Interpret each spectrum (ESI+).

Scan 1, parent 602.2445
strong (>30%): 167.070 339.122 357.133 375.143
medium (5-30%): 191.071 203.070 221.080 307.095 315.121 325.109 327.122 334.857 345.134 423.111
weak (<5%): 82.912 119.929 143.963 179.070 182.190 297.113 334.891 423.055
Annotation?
Likely formula C27H36O14 ([M+NH4]+, ion C27H40NO14+). tR 3.3 min.
Fragment ions: 375.143 C20H23O7+; 345.134 C19H21O6+; 327.122 C19H19O5+; 325.109 C19H17O5+; 315.121 C18H19O5+; 307.095 C19H15O4+; 221.080 C12H13O4+; 203.070 C12H11O3+; 191.071 C11H11O3+; 179.070 C10H11O3+; 167.070 C9H11O3+

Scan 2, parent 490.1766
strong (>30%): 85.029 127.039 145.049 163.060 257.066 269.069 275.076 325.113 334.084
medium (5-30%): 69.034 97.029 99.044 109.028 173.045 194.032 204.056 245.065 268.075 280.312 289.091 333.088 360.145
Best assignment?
Composition C17H32NO15+; not identified further. tR 1.9 min.
Fragment ions: 325.113 C12H21O10+; 269.069 C15H11NO4+•; 257.066 C11H13O7+; 245.065 C10H13O7+; 204.056 C15H8O+•; 173.045 C7H9O5+; 163.060 C6H11O5+; 145.049 C6H9O4+; 127.039 C6H7O3+; 109.028 C6H5O2+; 99.044 C5H7O2+; 97.029 C5H5O2+; 85.029 C4H5O2+; 69.034 C4H5O+

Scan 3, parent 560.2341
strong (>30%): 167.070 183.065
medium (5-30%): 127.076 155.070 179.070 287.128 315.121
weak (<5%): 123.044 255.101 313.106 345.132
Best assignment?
Likely formula C25H34O13 ([M+NH4]+, ion C25H38NO13+). tR 3.7 min.
Fragment ions: 287.128 C17H19O4+; 183.065 C9H11O4+; 179.070 C10H11O3+; 167.070 C9H11O3+; 155.070 C8H11O3+; 127.076 C7H11O2+

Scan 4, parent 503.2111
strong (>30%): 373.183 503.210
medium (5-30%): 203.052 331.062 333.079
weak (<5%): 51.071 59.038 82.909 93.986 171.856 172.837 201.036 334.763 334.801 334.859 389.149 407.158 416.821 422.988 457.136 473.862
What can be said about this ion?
Not annotated. tR 3.7 min.

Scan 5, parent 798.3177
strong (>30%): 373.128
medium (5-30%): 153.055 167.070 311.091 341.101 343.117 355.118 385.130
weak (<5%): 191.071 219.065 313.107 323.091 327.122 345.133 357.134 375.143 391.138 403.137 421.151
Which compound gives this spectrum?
Likely formula C37H48O18 ([M+NH4]+, ion C37H52NO18+). tR 3.9 min.
Fragment ions: 391.138 C20H23O8+; 373.128 C20H21O7+; 355.118 C20H19O6+; 345.133 C19H21O6+; 343.117 C19H19O6+; 341.101 C19H17O6+; 313.107 C18H17O5+; 311.091 C18H15O5+; 167.070 C9H11O3+; 153.055 C8H9O3+

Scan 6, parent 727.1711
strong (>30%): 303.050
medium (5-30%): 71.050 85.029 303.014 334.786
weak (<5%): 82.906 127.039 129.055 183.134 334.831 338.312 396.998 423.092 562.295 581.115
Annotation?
Likely formula C31H34O20 ([M+H]+, ion C31H35O20+). tR 3.7 min.
Fragment ions: 581.115 C25H25O16+; 303.050 C15H11O7+; 85.029 C4H5O2+; 71.050 C4H7O+

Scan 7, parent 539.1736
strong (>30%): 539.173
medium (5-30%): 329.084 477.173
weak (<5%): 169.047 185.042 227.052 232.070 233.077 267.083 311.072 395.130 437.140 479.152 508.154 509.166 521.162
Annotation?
Likely formula C23H32O13 ([M+Na]+, ion C23H32NaO13+). tR 3.9 min.
Fragment ions: 539.173 precursor; 521.162 C23H30NaO12+; 479.152 C21H28NaO11+; 477.173 C22H30NaO10+; 437.140 C19H26NaO10+; 395.130 C17H24NaO9+; 329.084 C12H18NaO9+; 311.072 C12H16NaO8+; 267.083 C11H16NaO6+; 233.077 C11H14NaO4+; 232.070 C11H13NaO4+•; 227.052 C8H12NaO6+; 185.042 C6H10NaO5+; 169.047 C6H10NaO4+
Structure candidates for C23H32O13 [M+Na]+, most likely first: COc1cc(C=CCO)cc(OC)c1OC1OC(COC(=O)CC(C)(O)CC(=O)O)C(O)C(O)C1O (0.44); COC(=O)CCc1ccc(OC)cc1OC1OC(COC(=O)CC(C)(O)CC(=O)O)C(O)C(O)C1O (0.05); none of these (0.51)

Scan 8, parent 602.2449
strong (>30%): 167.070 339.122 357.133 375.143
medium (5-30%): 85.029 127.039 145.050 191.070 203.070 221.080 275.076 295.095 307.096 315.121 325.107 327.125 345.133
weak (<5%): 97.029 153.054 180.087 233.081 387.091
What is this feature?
Likely formula C27H36O14 ([M+NH4]+, ion C27H40NO14+). tR 1.9 min.
Fragment ions: 387.091 C16H19O11+; 375.143 C20H23O7+; 345.133 C19H21O6+; 325.107 C19H17O5+; 315.121 C18H19O5+; 307.096 C19H15O4+; 275.076 C11H15O8+; 233.081 C13H13O4+; 221.080 C12H13O4+; 203.070 C12H11O3+; 191.070 C11H11O3+; 180.087 C6H14NO5+; 167.070 C9H11O3+; 153.054 C8H9O3+; 145.050 C6H9O4+; 127.039 C6H7O3+; 97.029 C5H5O2+; 85.029 C4H5O2+

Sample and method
Species: Euonymus atropurpureus
MS platform: Orbitrap Fusion
Material: stem
Setting: botanical garden, adult live plants
Title: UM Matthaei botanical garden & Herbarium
Keywords: Plant peptides
Accession: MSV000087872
